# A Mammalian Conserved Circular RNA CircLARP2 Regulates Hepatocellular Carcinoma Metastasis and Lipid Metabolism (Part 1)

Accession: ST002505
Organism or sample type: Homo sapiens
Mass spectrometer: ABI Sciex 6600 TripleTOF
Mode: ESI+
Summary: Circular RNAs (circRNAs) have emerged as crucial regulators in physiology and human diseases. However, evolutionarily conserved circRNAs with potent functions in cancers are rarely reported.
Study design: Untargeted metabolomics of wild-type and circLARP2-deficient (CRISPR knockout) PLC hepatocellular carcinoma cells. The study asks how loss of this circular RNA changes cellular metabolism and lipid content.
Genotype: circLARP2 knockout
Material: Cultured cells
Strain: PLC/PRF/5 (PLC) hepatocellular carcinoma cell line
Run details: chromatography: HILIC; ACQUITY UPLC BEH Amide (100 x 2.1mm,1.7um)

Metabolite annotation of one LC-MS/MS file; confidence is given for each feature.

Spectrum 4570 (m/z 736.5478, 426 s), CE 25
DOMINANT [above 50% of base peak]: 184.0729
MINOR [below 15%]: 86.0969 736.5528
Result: Unassigned.

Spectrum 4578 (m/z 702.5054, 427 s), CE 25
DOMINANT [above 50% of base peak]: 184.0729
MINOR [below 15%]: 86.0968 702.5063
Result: Likely formula C38H72NO8P ([M+H]+, ion C38H73NO8P+). Likely class: Glycerophospholipids.
Peaks: 702.5063 C38H73NO8P+ (precursor); 184.0729 C5H15NO4P+

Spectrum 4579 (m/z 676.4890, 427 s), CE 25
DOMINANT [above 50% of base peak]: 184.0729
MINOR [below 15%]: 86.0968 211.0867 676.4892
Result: [M+H]+ of PC 28:1, C36H70NO8P.
Peaks: 676.4892 C36H71NO8P+ (precursor); 184.0729 C5H15NO4P+

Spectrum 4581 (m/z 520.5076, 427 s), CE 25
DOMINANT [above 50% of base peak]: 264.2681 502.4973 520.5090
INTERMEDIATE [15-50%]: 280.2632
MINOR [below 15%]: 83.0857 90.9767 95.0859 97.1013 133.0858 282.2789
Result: Cer 18:1;O2/16:0, C34H67NO3, [M+H-H2O]+; ceramide by its class-specific fragments. Double-bond positions are not determined.
Peaks: 520.5090 C34H66NO2+ (precursor); 502.4973 C34H64NO+ (loss of H2O); 282.2789 C18H36NO+; 280.2632 C18H34NO+; 264.2681 C18H34N+; 97.1013 C7H13+; 95.0859 C7H11+; 83.0857 C6H11+

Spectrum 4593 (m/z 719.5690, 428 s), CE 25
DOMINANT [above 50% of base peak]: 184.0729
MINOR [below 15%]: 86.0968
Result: Likely formula C39H79N2O7P ([M+H]+, ion C39H80N2O7P+).
Peaks: 184.0729 C5H15NO4P+

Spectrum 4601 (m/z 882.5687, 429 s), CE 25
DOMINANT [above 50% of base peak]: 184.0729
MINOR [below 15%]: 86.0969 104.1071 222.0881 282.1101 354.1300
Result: Not annotated.

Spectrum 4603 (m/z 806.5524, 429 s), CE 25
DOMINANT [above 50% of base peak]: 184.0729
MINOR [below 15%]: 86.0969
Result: Composition C42H81NO11P+; not identified further. Likely class: Glycerophospholipids.
Peaks: 184.0729 C5H15NO4P+; 86.0969 C5H12N+

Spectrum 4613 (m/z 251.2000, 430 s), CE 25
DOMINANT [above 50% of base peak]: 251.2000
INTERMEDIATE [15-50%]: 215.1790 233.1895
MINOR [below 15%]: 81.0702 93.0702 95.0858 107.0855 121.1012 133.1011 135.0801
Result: Composition C16H27O2+; not identified further.
Peaks: 251.2000 C16H27O2+ (precursor); 233.1895 C16H25O+ (loss of H2O); 215.1790 C16H23+ (loss of 2 H2O); 135.0801 C9H11O+ (loss of C7H16O); 133.1011 C10H13+ (loss of C6H14O2); 121.1012 C9H13+ (loss of C7H14O2); 107.0855 C8H11+ (loss of C8H16O2); 95.0858 C7H11+ (loss of C9H16O2); 93.0702 C7H9+ (loss of C9H18O2); 81.0702 C6H9+ (loss of C10H18O2)

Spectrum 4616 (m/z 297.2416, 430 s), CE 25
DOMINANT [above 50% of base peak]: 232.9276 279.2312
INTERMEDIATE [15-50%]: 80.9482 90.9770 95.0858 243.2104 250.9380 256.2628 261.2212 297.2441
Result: Composition C18H33O3+; not identified further.
Peaks: 297.2441 C18H33O3+ (precursor); 279.2312 C18H31O2+ (loss of H2O); 261.2212 C18H29O+ (loss of 2 H2O); 243.2104 C18H27+ (loss of 3 H2O); 95.0858 C7H11+

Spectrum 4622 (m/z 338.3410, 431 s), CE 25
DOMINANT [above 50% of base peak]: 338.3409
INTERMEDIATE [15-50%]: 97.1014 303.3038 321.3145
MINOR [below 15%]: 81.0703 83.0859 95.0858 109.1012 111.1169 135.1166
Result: Likely formula C22H43NO ([M+H]+, ion C22H44NO+). Likely class: Fatty Acyls.
Peaks: 338.3409 C22H44NO+ (precursor); 321.3145 C22H41O+ (loss of NH3); 303.3038 C22H39+ (loss of H2O + NH3); 135.1166 C10H15+; 111.1169 C8H15+; 109.1012 C8H13+; 97.1014 C7H13+; 95.0858 C7H11+; 83.0859 C6H11+; 81.0703 C6H9+

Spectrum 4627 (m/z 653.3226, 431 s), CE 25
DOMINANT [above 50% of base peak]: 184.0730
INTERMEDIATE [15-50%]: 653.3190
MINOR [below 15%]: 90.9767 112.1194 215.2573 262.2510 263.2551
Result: Not annotated.

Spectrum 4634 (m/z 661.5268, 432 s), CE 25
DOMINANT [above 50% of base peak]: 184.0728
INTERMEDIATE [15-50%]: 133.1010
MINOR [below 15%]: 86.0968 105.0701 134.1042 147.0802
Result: Likely formula C36H73N2O6P ([M+H]+, ion C36H74N2O6P+). Likely class: Sphingolipids.
Peaks: 184.0728 C5H15NO4P+; 147.0802 C10H11O+; 133.1010 C10H13+

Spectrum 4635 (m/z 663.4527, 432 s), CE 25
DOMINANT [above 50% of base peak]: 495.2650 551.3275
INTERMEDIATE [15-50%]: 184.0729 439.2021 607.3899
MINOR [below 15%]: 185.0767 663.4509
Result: Putatively Tris(2,4-di-tert-butylphenyl)phosphate (C42H63O4P, [M+H]+): CC(C)(C)c1ccc(OP(=O)(Oc2ccc(C(C)(C)C)cc2C(C)(C)C)Oc2ccc(C(C)(C)C)cc2C(C)(C)C)c(C(C)(C)C)c1. Belongs to Organic phosphoric acids and derivatives.
Peaks: 663.4509 C42H64O4P+ (precursor); 607.3899 C38H56O4P+ (loss of C4H8); 551.3275 C34H48O4P+ (loss of C8H16); 495.2650 C30H40O4P+ (loss of C12H24); 439.2021 C26H32O4P+

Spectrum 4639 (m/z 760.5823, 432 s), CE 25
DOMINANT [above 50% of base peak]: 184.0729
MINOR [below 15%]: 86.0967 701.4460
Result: Level 3: PC 34:1 | C42H82NO8P | [M+H]+. Sum composition; the individual chains are not resolved.
Peaks: 184.0729 C5H15NO4P+; 86.0967 C5H12N+

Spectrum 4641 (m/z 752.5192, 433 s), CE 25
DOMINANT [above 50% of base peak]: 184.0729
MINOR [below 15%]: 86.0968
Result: [M+H]+ of PC 34:5, C42H74NO8P.
Peaks: 184.0729 C5H15NO4P+

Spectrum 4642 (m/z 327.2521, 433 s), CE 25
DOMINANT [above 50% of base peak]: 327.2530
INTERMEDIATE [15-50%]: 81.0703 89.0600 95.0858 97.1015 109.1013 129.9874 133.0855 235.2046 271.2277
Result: Composition C19H35O4+; not identified further.
Peaks: 327.2530 C19H35O4+ (precursor); 271.2277 C16H31O3+ (loss of C3H4O); 109.1013 C8H13+; 97.1015 C7H13+; 95.0858 C7H11+; 81.0703 C6H9+

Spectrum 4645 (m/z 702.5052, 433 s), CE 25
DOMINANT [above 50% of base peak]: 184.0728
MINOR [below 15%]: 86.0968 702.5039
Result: Likely formula C38H72NO8P ([M+H]+, ion C38H73NO8P+). Likely class: Glycerophospholipids.
Peaks: 702.5039 C38H73NO8P+ (precursor); 184.0728 C5H15NO4P+

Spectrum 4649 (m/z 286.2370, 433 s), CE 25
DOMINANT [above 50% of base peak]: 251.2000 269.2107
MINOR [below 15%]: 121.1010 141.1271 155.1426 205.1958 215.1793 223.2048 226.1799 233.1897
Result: Likely formula C16H28O3 ([M+NH4]+, ion C16H32NO3+).
Peaks: 269.2107 C16H29O3+ (loss of NH3); 251.2000 C16H27O2+ (loss of H2O + NH3); 233.1897 C16H25O+ (loss of 2 H2O + NH3); 226.1799 C13H24NO2+ (loss of C3H8O); 223.2048 C15H27O+ (loss of CH5NO2); 215.1793 C16H23+ (loss of H9NO3); 205.1958 C15H25+ (loss of CH7NO3); 155.1426 C10H19O+ (loss of C6H13NO2); 141.1271 C9H17O+ (loss of C7H15NO2); 121.1010 C9H13+ (loss of C7H19NO3)

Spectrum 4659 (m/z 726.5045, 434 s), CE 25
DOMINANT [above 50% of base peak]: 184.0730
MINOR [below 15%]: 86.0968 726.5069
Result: Lipid: PC 32:4 (C40H72NO8P, [M+H]+).
Peaks: 726.5069 C40H73NO8P+ (precursor); 184.0730 C5H15NO4P+

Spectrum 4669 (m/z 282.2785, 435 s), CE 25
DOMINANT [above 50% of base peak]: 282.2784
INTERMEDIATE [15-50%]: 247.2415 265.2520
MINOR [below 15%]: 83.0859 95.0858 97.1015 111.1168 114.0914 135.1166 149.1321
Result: Composition C18H36NO+; not identified further. Likely class: Fatty Acyls. May be an in-source fragment.
Peaks: 282.2784 C18H36NO+ (precursor); 265.2520 C18H33O+ (loss of NH3); 247.2415 C18H31+ (loss of H2O + NH3); 149.1321 C11H17+ (loss of C7H19NO); 135.1166 C10H15+ (loss of C8H21NO); 114.0914 C6H12NO+ (loss of C12H24); 111.1168 C8H15+ (loss of C10H21NO); 97.1015 C7H13+ (loss of C11H23NO); 95.0858 C7H11+ (loss of C11H25NO); 83.0859 C6H11+ (loss of C12H25NO)
